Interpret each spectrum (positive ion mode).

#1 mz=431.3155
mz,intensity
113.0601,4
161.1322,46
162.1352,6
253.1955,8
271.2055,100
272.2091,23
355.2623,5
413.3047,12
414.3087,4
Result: Fragment formulas: 271.2055 C19H27O+, 161.1322 C12H17+. C27H43O4+; most likely C27H42O4 as [M+H]+. No structure assigned. Class: Steroids and steroid derivatives. Elutes at 5.3 min.

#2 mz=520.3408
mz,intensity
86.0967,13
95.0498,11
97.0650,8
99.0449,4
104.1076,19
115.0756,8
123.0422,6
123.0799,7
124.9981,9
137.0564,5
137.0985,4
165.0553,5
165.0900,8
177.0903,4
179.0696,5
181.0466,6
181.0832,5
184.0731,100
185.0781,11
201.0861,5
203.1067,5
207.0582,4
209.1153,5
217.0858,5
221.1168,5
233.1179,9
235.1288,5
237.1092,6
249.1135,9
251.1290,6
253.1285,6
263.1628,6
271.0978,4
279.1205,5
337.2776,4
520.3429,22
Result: Fragments: 184.0731 C5H15NO4P+, 104.1076 C5H14NO+, 95.0498 C6H7O+, 86.0967 C5H12N+. LPC 18:2, C26H50NO7P, [M+H]+; lysophosphatidylcholine by its class-specific fragments. Double-bond position and branching are not determined. Elutes at 4.9 min.

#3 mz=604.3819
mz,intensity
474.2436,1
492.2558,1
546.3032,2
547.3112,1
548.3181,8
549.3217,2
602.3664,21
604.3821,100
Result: No annotation. Elutes at 6.3 min.

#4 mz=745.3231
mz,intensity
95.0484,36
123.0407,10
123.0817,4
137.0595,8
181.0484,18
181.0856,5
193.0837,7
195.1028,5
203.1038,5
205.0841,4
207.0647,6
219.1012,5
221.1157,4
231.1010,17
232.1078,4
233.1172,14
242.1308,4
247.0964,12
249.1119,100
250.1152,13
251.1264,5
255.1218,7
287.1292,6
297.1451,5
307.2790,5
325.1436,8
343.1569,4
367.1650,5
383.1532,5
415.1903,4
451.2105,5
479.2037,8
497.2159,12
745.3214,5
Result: C42H49O12+; most likely C42H48O12 as [M+H]+. No structure assigned. Elutes at 5.3 min.

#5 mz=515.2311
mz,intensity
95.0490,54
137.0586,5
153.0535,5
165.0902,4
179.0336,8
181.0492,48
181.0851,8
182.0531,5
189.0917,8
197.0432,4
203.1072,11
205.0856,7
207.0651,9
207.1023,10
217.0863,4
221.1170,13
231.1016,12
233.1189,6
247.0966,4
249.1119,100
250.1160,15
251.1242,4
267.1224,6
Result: Fragments: 249.1119 C14H17O4+, 181.0492 C9H9O4+, 95.0490 C6H7O+. The ion is C28H35O9+. Elutes at 5.1 min.

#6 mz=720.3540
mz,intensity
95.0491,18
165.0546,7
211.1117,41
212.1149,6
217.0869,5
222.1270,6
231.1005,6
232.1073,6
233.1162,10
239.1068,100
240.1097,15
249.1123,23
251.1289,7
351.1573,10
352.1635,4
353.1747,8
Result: Unknown. Elutes at 6.0 min.

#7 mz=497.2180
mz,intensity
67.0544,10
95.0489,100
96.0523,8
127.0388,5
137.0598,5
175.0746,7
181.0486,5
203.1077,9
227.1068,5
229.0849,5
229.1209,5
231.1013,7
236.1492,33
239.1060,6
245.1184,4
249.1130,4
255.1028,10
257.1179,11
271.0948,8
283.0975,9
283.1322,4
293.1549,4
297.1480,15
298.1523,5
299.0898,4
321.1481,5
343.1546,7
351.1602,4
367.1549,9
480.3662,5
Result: Assigned ions: 297.1480 C19H21O3+, 257.1179 C16H17O3+, 95.0489 C6H7O+, 67.0544 C5H7+. The ion is C28H33O8+. Elutes at 5.1 min.
Ranked candidates for C28H32O8 [M+H]+: 0.27 bisorbibutenolide, CC=CC=CC(=O)C1C(C2(C)OC(=O)C(C)=C2O)C2C(=C(O)C=CC=CC)C(=O)C1(C)C(=O)C2(C)O; 0.04 CC=CC=CC(=O)C12C(O)=C(C)C(=O)C(C)(O)C1C1C(=C(O)C=CC=CC)C(=O)C2(C)C(=O)C1(C)O; 0.69 not listed

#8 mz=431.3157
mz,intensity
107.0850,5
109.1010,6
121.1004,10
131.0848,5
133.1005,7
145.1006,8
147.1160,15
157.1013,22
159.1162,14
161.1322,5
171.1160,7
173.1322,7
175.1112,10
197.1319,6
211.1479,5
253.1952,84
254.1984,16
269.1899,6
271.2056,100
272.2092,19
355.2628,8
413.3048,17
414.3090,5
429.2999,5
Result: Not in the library, but it fragments like diosgenin (CC1CCC2(OC1)OC1CC3C4CC=C5CC(O)CCC5(C)C4CCC3(C)C1C2C) offset by +15.9949 = +O. So [M+H]+ of C27H42O4. Reads as an extra oxygen (hydroxylated or oxidized form). The link is tentative. Elutes at 5.0 min.

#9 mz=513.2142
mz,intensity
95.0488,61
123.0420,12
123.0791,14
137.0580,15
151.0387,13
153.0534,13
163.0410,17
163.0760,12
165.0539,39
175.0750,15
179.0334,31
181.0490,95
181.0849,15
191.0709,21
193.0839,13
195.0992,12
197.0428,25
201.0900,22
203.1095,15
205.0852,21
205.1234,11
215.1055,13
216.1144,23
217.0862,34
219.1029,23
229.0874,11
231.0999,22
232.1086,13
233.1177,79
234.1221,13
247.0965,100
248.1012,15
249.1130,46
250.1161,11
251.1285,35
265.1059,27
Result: The ion is C28H33O9+. Elutes at 4.9 min.
Ranked candidates for C28H32O9 [M+H]+: 0.29 Bisvertinolone, CC=CC=CC(=O)C1=C(O)C2(C)C3C(C(=O)C=CC=CC)=C(O)C(C)=C(O)C3(C)OC2(O)C(C)(O)C1=O; 0.71 not listed

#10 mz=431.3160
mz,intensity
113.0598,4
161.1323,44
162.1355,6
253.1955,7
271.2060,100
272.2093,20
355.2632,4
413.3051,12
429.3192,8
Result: Main product ions: 413.3051 C27H41O3+, 355.2632 C24H35O2+, 271.2060 C19H27O+, 253.1955 C19H25+, 161.1323 C12H17+, 113.0598 C6H9O2+. The ion is C27H43O4+. Class: Steroids and steroid derivatives. Elutes at 5.5 min.

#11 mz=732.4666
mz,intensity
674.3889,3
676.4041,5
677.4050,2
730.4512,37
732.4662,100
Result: Not annotated. Elutes at 6.6 min.

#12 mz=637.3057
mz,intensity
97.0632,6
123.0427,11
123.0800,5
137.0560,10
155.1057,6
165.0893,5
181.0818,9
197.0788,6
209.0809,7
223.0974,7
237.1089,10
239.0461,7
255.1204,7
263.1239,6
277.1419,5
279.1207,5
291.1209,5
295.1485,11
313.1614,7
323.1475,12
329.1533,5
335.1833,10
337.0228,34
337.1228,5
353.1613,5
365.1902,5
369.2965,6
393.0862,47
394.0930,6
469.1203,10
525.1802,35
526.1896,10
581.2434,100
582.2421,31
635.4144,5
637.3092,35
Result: No annotation. Elutes at 6.1 min.

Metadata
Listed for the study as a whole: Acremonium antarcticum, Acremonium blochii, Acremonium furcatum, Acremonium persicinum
MS platform: impact HD
Preparation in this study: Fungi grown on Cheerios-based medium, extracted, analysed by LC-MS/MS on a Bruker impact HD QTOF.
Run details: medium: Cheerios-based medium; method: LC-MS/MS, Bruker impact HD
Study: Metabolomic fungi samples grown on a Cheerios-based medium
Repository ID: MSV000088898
